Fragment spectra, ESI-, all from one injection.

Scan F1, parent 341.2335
59.0138[1000] (C2H3O2-); 71.0139[55] (C3H3O2-); 109.0661[50] (C7H9O-); 207.1028[47]
ID: Best ion formula, uncertain: C19H33O5-. Estimated probability 0.69. Energy setting: 27.5.

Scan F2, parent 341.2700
59.0138[36]; 185.0079[36]; 279.2387[32]; 279.2695[990] (C19H35O- loss of CH2O3); 280.2732[23]; 323.2596[227] (C20H35O3- loss of H2O); 341.2699[1000] (C20H37O4- precursor)
ID: Likely formula C20H38O4 ([M-H]-, ion C20H37O4-). Class: Fatty Acyls. Estimated probability 0.99. Energy setting: 27.5.
Chance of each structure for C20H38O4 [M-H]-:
  29% Eicosanedioic acid, O=C(O)CCCCCCCCCCCCCCCCCCC(=O)O
  8% 2,6,10,14-tetramethylhexadecanedioic acid, CC(CCCC(C)CCCC(C)C(=O)O)CCCC(C)CC(=O)O
  63% other

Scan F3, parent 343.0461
59.0139[199] (C2H3O2-); 65.0031[25]; 83.0138[29]; 107.0139[110]; 117.0344[234] (C8H5O-); 121.0289[20]; 129.0557[28]; 145.0294[24]; 149.0244[174] (C8H5O3- loss of C9H6O5); 151.0033[217]; 165.1290[21]; 181.0655[31]; 183.0437[25]; 201.0559[33]; 225.0557[70] (C14H9O3- loss of C3H2O5); 253.0510[344] (C15H9O4- loss of C2H2O4); 268.0735[25]; 269.0456[739] (C15H9O5- loss of C2H2O3); 281.0470[20]; 283.0970[84]; 297.0404[1000] (C16H9O6- loss of CH2O2); 299.0559[761] (C16H11O6- loss of CO2); 343.0464[446] (C17H11O8- precursor)
ID: Ion formula C17H11O8-; adduct and structure open. Estimated probability 0.99. Energy setting: 27.5.

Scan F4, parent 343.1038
59.0139[270] (C2H3O2-); 71.0138[118] (C3H3O2-); 85.0298[35] (C4H5O2-); 89.0244[74] (C3H5O3-); 93.0345[625] (C6H5O-); 96.9600[28]; 101.0244[64] (C4H5O3-); 113.0245[32] (C5H5O3-); 119.0344[34]; 121.0296[34] (C7H5O2-); 134.0376[37]; 135.0453[294] (C8H7O2-); 163.0402[1000] (C9H7O3- loss of C6H12O6); 343.1038[117] (C15H19O9- precursor)
ID: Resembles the [M-H]- spectrum of 1-(4-hydroxyphenyl)-3-[(2R,3R,4S,5S,6R)-3,4,5-trihydroxy-6-(hydroxymethyl)oxan-2-yl]oxypropan-1-one (O=C(CCOC1OC(CO)C(O)C(O)C1O)c1ccc(O)cc1, m/z 327.1085); the precursor differs by +O. 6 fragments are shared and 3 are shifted. Likely C15H20O9, observed as [M-H]-. The scaffold is a hypothesis. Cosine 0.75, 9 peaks. Energy setting: 27.5.

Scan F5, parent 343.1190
59.0138[31] (C2H3O2-); 93.0346[37] (C6H5O-); 96.9602[16]; 119.0501[42] (C8H7O-); 121.0293[36] (C7H5O2-); 135.0454[42] (C8H7O2-); 146.0376[145] (C9H6O2-•); 147.0454[35] (C9H7O2- loss of C10H12O4); 158.0374[40] (C10H6O2-•); 159.0453[62] (C10H7O2- loss of C9H12O4); 160.0531[245] (C10H8O2-•); 161.0610[90] (C10H9O2- loss of C9H10O4); 163.0401[35] (C9H7O3- loss of C10H12O3); 172.0532[68] (C11H8O2-•); 173.0609[104] (C11H9O2- loss of C8H10O4); 174.0322[41] (C10H6O3-•); 178.0633[25]; 189.0557[31] (C11H9O3- loss of C8H10O3); 190.0634[81] (C11H10O3-•); 191.0716[122] (C11H11O3- loss of C8H8O3); 193.0505[14] (C10H9O4- loss of C9H10O2); 201.0251[14]; 277.0873[26] (C18H13O3- loss of CH6O3); 295.0977[286] (C18H15O4- loss of CH4O2); 307.0981[82] (C19H15O4- loss of 2 H2O); 313.1086[138] (C18H17O5- loss of CH2O); 325.1092[147] (C19H17O5- loss of H2O); 343.1192[1000] (C19H19O6- precursor)
ID: Ion formula C19H19O6-; adduct and structure open. Estimated probability 1.00. Energy setting: 27.5.

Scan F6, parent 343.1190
122.0373[77]; 123.0450[36]; 129.0921[41] (C7H13O2-); 134.0374[42]; 135.0451[65] (C8H7O2-); 135.0815[24]; 148.0533[49]; 150.0323[36]; 161.0607[137] (C10H9O2- loss of C9H10O4); 162.0687[45]; 163.0766[187] (C10H11O2- loss of C9H8O4); 176.0477[49]; 177.0559[25]; 179.0350[29]; 189.0561[25]; 194.0586[34]; 205.0505[74] (C11H9O4- loss of C8H10O2); 206.0586[28]; 238.0486[156] (C11H10O6-•); 299.1292[1000] (C18H19O4- loss of CO2); 325.2019[32]; 343.1192[488] (C19H19O6- precursor)
ID: Ion formula C19H19O6-; adduct and structure open. Estimated probability 1.00. Energy setting: 27.5.

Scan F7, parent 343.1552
59.0139[85] (C2H3O2-); 69.0345[49] (C4H5O-); 97.0293[28]; 122.0376[22]; 129.0920[21]; 131.0867[20]; 141.0921[23]; 146.0374[500] (C9H6O2-•); 147.0817[27]; 151.1132[22]; 165.0560[23]; 171.1027[93] (C9H15O3- loss of C11H8O2); 173.0600[24]; 174.0690[62]; 175.0764[1000] (C11H11O2- loss of C9H12O3); 311.1292[313] (C19H19O4- loss of CH4O); 313.1444[22]; 343.1552[57] (C20H23O5- precursor)
ID: Likely formula C20H24O5 ([M-H]-, ion C20H23O5-). Estimated probability 0.98. Energy setting: 27.5.

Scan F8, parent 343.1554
59.0140[39]; 121.0298[43] (C7H5O2-); 122.0375[52]; 135.0451[21] (C8H7O2-); 136.0530[21]; 145.0295[39] (C9H5O2- loss of C11H18O3); 149.0603[85] (C9H9O2- loss of C11H14O3); 161.0607[244] (C10H9O2- loss of C10H14O3); 162.0687[1000] (C10H10O2-•); 163.0762[23] (C10H11O2- loss of C10H12O3); 164.0478[94]; 173.0609[70] (C11H9O2- loss of C9H14O3); 174.0685[314] (C11H10O2-•); 175.0765[175] (C11H11O2- loss of C9H12O3); 176.0477[238] (C10H8O3-•); 177.0560[138] (C10H9O3- loss of C10H14O2); 189.0916[22] (C12H13O2- loss of C8H10O3); 191.0720[54] (C11H11O3- loss of C9H12O2); 194.0586[113] (C10H10O4-•); 208.0749[48]; 254.0589[46]; 295.0976[167] (C18H15O4- loss of C2H8O); 298.1222[51]; 310.1213[144] (C19H18O4-•); 313.1447[285] (C19H21O4- loss of CH2O); 325.1448[194] (C20H21O4- loss of H2O); 328.1324[22]; 343.1556[789] (C20H23O5- precursor)
ID: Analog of Tetrahydrodehydrodiconiferyl alcohol (COc1cc(CC(CO)c2cc(CCCO)cc(OC)c2O)ccc1O); mass difference -18.0106, -H2O. 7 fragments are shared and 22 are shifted. Ion formula C20H23O5-. Reads as water lost: an anhydro form, or an in-source dehydration ion of the same compound. The scaffold is a hypothesis. Energy setting: 27.5.

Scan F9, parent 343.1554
59.0140[169] (C2H3O2-); 61.9884[28]; 72.9932[29] (C2HO3-); 92.1075[31]; 96.0368[31]; 121.0300[28] (C7H5O2-); 136.0169[31]; 137.0247[556] (C7H5O3-); 151.0405[47] (C8H7O3- loss of C12H16O2); 152.0480[250] (C8H8O3-•); 161.1158[25]; 164.0483[33]; 167.0712[44] (C9H11O3- loss of C11H12O2); 175.0767[57] (C11H11O2- loss of C9H12O3); 184.0381[143] (C8H8O5-•); 190.0625[39]; 191.0718[121] (C11H11O3- loss of C9H12O2); 192.0787[42]; 201.0255[38]; 222.8112[30]; 224.0693[61] (C11H12O5-•); 231.9993[25]; 283.1909[32]; 343.1561[1000] (C20H23O5- precursor)
ID: Likely formula C20H24O5 ([M-H]-, ion C20H23O5-). Estimated probability 0.99. Energy setting: 27.5.
Chance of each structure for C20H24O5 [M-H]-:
  20% 3,4-Divanillyltetrahydrofuran, COc1cc(CC2COCC2Cc2ccc(O)c(OC)c2)ccc1O
  80% other

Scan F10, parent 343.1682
59.0139[660] (C2H3O2-); 118.0463[101]; 125.0972[119] (C8H13O-); 163.1130[113] (C11H15O- loss of C7H13ClO3); 165.7939[99]; 185.1178[127] (C10H17O3- loss of C8H11ClO); 201.2187[101]; 217.0515[219]; 245.1908[123] (C17H25O- loss of CH3ClO3); 245.7938[107]; 246.0903[220]; 271.2285[510]; 289.1817[1000] (C18H25O3- loss of H3ClO); 305.1754[174]; 307.1917[244] (C18H27O4- loss of HCl); 313.0894[112]
ID: Ion formula C18H28ClO4-; adduct and structure open. Estimated probability 0.91. Energy setting: 27.5.

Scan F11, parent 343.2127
57.0345[25]; 59.0138[32] (C2H3O2-); 71.0501[21]; 80.0264[18]; 81.0347[92] (C5H5O-); 83.0503[737] (C5H7O-); 84.0218[32]; 95.0503[31] (C6H7O-); 97.0654[17]; 127.0768[19]; 129.0921[235] (C7H13O2-); 137.0972[25]; 141.0923[85] (C8H13O2-); 149.0972[72] (C10H13O- loss of C8H18O5); 151.1129[20]; 155.1074[111] (C9H15O2- loss of C9H16O4); 175.0767[15]; 179.1079[153] (C11H15O2- loss of C7H16O4); 201.1138[51] (C10H17O4- loss of C8H14O2); 205.0412[24]; 213.1133[114] (C11H17O4- loss of C7H14O2); 225.1133[190] (C12H17O4- loss of C6H14O2); 237.0367[27]; 238.0376[49]; 243.1240[227] (C12H19O5- loss of C6H12O); 307.1924[22]; 325.2040[29]; 343.2133[1000] (C18H31O6- precursor)
ID: Ion formula C18H31O6-; adduct and structure open. Estimated probability 1.00. Energy setting: 27.5.

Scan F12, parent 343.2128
57.0345[33] (C3H5O-); 59.0139[46] (C2H3O2-); 69.0346[10] (C4H5O-); 71.0138[30] (C3H3O2-); 83.0502[18] (C5H7O-); 84.0215[8]; 85.0296[47] (C4H5O2-); 95.0504[13] (C6H7O-); 96.9601[36]; 97.0659[43] (C6H9O-); 111.0817[11] (C7H11O-); 120.1085[8]; 123.0813[15] (C8H11O-); 137.0968[11] (C9H13O-); 141.0923[33] (C8H13O2-); 147.0461[9] (C9H7O2- loss of C9H24O4); 151.1130[16] (C10H15O- loss of C8H16O5); 171.1024[37] (C9H15O3- loss of C9H16O3); 181.1238[73] (C11H17O2- loss of C7H14O4); 183.1391[13] (C11H19O2- loss of C7H12O4); 187.0977[39] (C9H15O4- loss of C9H16O2); 209.1180[19] (C12H17O3- loss of C6H14O3); 211.1337[41] (C12H19O3- loss of C6H12O3); 227.1301[32]; 229.1438[20] (C12H21O4- loss of C6H10O2); 299.0578[11]; 325.2025[35] (C18H29O5- loss of H2O); 343.2131[1000] (C18H31O6- precursor)
ID: Ion formula C18H31O6-; adduct and structure open. Estimated probability 1.00. Energy setting: 27.5.

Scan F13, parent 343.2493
59.0138[48] (C2H3O2-); 69.0346[9]; 81.0345[9]; 83.0503[29] (C5H7O-); 97.0660[8]; 99.0814[122] (C6H11O-); 109.0294[9]; 109.0660[28] (C7H9O-); 121.1022[8]; 125.0972[19] (C8H13O-); 137.0972[10]; 149.1335[9]; 163.1131[9]; 165.0562[10]; 165.1283[24] (C11H17O- loss of C8H18O4); 171.1027[119] (C9H15O3- loss of C10H20O2); 175.1129[10]; 193.1234[253]; 197.1555[9]; 205.1606[17]; 209.1187[38]; 211.1340[44] (C12H19O3- loss of C7H16O2); 225.1499[278] (C13H21O3- loss of C6H14O2); 243.1600[82] (C13H23O4- loss of C6H12O); 261.1861[19] (C17H25O2- loss of C2H10O3); 289.1813[197]; 307.1918[102]; 343.2493[1000] (C19H35O5- precursor)
ID: Likely formula C19H36O5 ([M-H]-, ion C19H35O5-). Class: Fatty Acyls. Estimated probability 0.97. Energy setting: 27.5.
Chance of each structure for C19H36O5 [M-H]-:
  24% 9,13-dihydroxy-12-methoxyoctadec-10-enoic acid, CCCCCC(O)C(C=CC(O)CCCCCCCC(=O)O)OC
  4% 9,12-dihydroxy-13-methoxyoctadec-10-enoic acid, CCCCCC(OC)C(O)C=CC(O)CCCCCCCC(=O)O
  72% other

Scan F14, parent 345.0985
59.0138[40] (C2H3O2-); 65.0032[49] (C4HO-); 79.0190[35] (C5H3O-); 83.0139[32] (C4H3O2-); 93.0345[56] (C6H5O-); 95.0502[33] (C6H7O-); 109.0296[39] (C6H5O2-); 113.0610[91] (C6H9O2-); 119.0502[580] (C8H7O-); 121.0296[58] (C7H5O2-); 136.0165[46]; 137.0245[37] (C7H5O3-); 139.0401[70] (C7H7O3-); 143.0505[39] (C10H7O-); 145.0297[83] (C9H5O2-); 151.0403[68] (C8H7O3- loss of C10H10O4); 161.0608[44] (C10H9O2- loss of C8H8O5); 165.0193[51] (C8H5O4- loss of C10H12O3); 177.0194[137] (C9H5O4- loss of C9H12O3); 181.0505[68] (C9H9O4- loss of C9H8O3); 185.0611[45] (C12H9O2- loss of C6H8O5); 187.0403[48] (C11H7O3- loss of C7H10O4); 189.0196[76]; 203.0709[33] (C12H11O3- loss of C6H6O4); 225.0405[176] (C10H9O6- loss of C8H8O); 282.0896[33]; 297.0770[62] (C17H13O5- loss of CH4O2); 345.0982[1000] (C18H17O7- precursor)
ID: Ion formula C18H17O7-; adduct and structure open. Estimated probability 1.00. Energy setting: 27.5.

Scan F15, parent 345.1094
59.0138[110] (C2H3O2-); 71.0138[45] (C3H3O2-); 95.0376[34]; 101.0243[33] (C4H5O3-); 106.0661[94] (C7H8N-); 122.0610[38] (C7H8NO-); 124.0766[102] (C7H10NO-); 132.0455[501] (C8H6NO-); 133.0534[293] (C8H7NO-•); 134.0612[78] (C8H8NO-); 148.0408[17]; 150.0560[16]; 165.0432[375] (C8H7NO3-•); 177.0429[20]; 186.0928[85] (C12H12NO- loss of C5H5NO5); 209.0328[79] (C9H7NO5-•); 213.0674[54] (C12H9N2O2- loss of C5H8O4); 214.1243[111] (C14H16NO- loss of C3HNO5); 215.1187[112] (C13H15N2O- loss of C4H2O5); 226.0757[20]; 229.0983[57] (C13H13N2O2- loss of C4H4O4); 240.1030[16]; 241.0975[62] (C14H13N2O2- loss of C3H4O4); 257.1299[226] (C15H17N2O2- loss of C2O4); 267.0665[44] (C16H11O4- loss of CH6N2O2); 283.1097[116] (C16H15N2O3- loss of CH2O3); 301.1200[190] (C16H17N2O4- loss of CO2); 345.1094[1000] (C17H17N2O6- precursor)
ID: Likely formula C17H18N2O6 ([M-H]-, ion C17H17N2O6-). Estimated probability 0.98. Energy setting: 27.5.

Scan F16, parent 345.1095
59.0139[23]; 95.0376[68]; 96.0819[38] (C6H10N-); 104.0508[60] (C7H6N-); 106.0663[168] (C7H8N-); 122.0613[62] (C7H8NO-); 124.0769[194] (C7H10NO-); 132.0455[848] (C8H6NO-); 133.0534[542] (C8H7NO-•); 134.0615[143] (C8H8NO-); 148.0406[35] (C8H6NO2- loss of C9H11NO4); 150.0563[23]; 165.0432[455] (C8H7NO3-•); 177.0429[56]; 178.0505[43] (C9H8NO3- loss of C8H9NO3); 184.0769[49] (C12H10NO- loss of C5H7NO5); 186.0928[121] (C12H12NO- loss of C5H5NO5); 209.0334[104] (C9H7NO5-•); 213.0668[105] (C12H9N2O2- loss of C5H8O4); 214.1239[176] (C14H16NO- loss of C3HNO5); 215.1193[184] (C13H15N2O- loss of C4H2O5); 226.0754[40]; 229.0990[96] (C13H13N2O2- loss of C4H4O4); 241.0982[81] (C14H13N2O2- loss of C3H4O4); 257.1298[517] (C15H17N2O2- loss of C2O4); 283.1099[138] (C16H15N2O3- loss of CH2O3); 301.1200[301] (C16H17N2O4- loss of CO2); 345.1097[1000] (C17H17N2O6- precursor)
ID: Likely formula C17H18N2O6 ([M-H]-, ion C17H17N2O6-). Estimated probability 0.98. Energy setting: 27.5.

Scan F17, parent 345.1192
59.0139[930] (C2H3O2-); 61.9884[92]; 71.0138[480] (C3H3O2-); 73.0295[39]; 78.9592[372]; 85.0298[139] (C4H5O2-); 89.0245[560] (C3H5O3-); 95.0141[33]; 96.9699[122]; 101.0244[240] (C4H5O3-); 113.0246[157] (C5H5O3-); 117.0198[31]; 119.0356[247] (C4H7O4-); 119.0502[1000] (C8H7O-); 123.0452[76] (C7H7O2-); 134.0376[85]; 134.0473[73]; 135.0452[310] (C8H7O2-); 137.0609[26]; 139.0404[31]; 146.0373[154] (C9H6O2-•); 147.0453[727] (C9H7O2- loss of C6H14O7); 161.0455[38]; 165.0560[202] (C9H9O3- loss of C6H12O6); 179.0562[39]; 183.0304[26]; 309.1223[60]; 327.1099[40] (C15H19O8- loss of H2O)
ID: Likely formula C15H22O9 ([M-H]-, ion C15H21O9-). Estimated probability 0.95. Energy setting: 27.5.

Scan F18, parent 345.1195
59.0139[719] (C2H3O2-); 60.0775[112]; 71.0141[134] (C3H3O2-); 78.9591[226]; 101.0248[152] (C4H5O3-); 113.0784[112]; 121.0298[196] (C7H5O2-); 123.0085[223]; 125.0247[687] (C6H5O3-); 137.0246[224] (C7H5O3-); 137.0609[231] (C8H9O2-); 165.0196[578] (C8H5O4- loss of C7H16O5); 165.1698[144]; 183.0301[1000] (C8H7O5- loss of C7H14O4); 186.8578[147]; 290.9706[208]; 319.2167[147]
ID: Best ion formula, uncertain: C15H21O9-. Estimated probability 0.81. Energy setting: 27.5.

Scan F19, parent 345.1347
122.0373[197] (C7H6O2-•); 137.0245[24]; 149.0607[20]; 154.0272[24]; 167.0714[1000] (C9H11O3- loss of C10H10O3)
ID: Ion formula C19H21O6-; adduct and structure open. Estimated probability 0.98. Energy setting: 27.5.

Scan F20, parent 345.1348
59.0139[367] (C2H3O2-); 121.0296[77] (C7H5O2-); 134.0374[20]; 135.0454[47] (C8H7O2-); 146.0376[30]; 148.0528[30]; 149.0608[389] (C9H9O2- loss of C10H12O4); 161.0609[35]; 177.0560[73] (C10H9O3- loss of C9H12O3); 179.0710[35]; 191.0712[40] (C11H11O3- loss of C8H10O3); 192.0793[48]; 242.1309[138] (C16H18O2-•); 257.1551[36]; 285.1136[44] (C17H17O4- loss of C2H4O2); 301.1436[80] (C18H21O4- loss of CO2); 312.1013[33]; 327.1241[1000] (C19H19O5- loss of H2O); 345.1335[55] (C19H21O6- precursor)
ID: Ion formula C19H21O6-; adduct and structure open. Estimated probability 0.99. Energy setting: 27.5.

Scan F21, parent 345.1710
71.0138[162] (C3H3O2-); 97.0659[42] (C6H9O-); 145.0296[329] (C9H5O2-); 146.0375[32]; 147.0453[188] (C9H7O2- loss of C11H18O3); 175.0767[45] (C11H11O2- loss of C9H14O3); 189.0558[104] (C11H9O3- loss of C9H16O2); 219.0662[43] (C12H11O4- loss of C8H14O); 248.1054[1000] (C14H16O4-•); 291.1981[31]; 309.2072[103]
ID: Likely formula C20H26O5 ([M-H]-, ion C20H25O5-). Estimated probability 0.88. Energy setting: 27.5.

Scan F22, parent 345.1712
59.0138[27]; 71.0138[229] (C3H3O2-); 92.1074[25]; 97.0657[30]; 145.0296[282] (C9H5O2-); 147.0451[185] (C9H7O2- loss of C11H18O3); 189.0558[98] (C11H9O3- loss of C9H16O2); 219.0660[71] (C12H11O4- loss of C8H14O); 248.1056[1000] (C14H16O4-•); 309.2062[47]
ID: Likely formula C20H26O5 ([M-H]-, ion C20H25O5-). Estimated probability 0.88. Energy setting: 27.5.

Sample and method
Source given for the study: Cycas revoluta
Mass spectrometer: Q Exactive
Project: Reference metabolome of Cycas revoluta, several tissues, redundant spectra removed
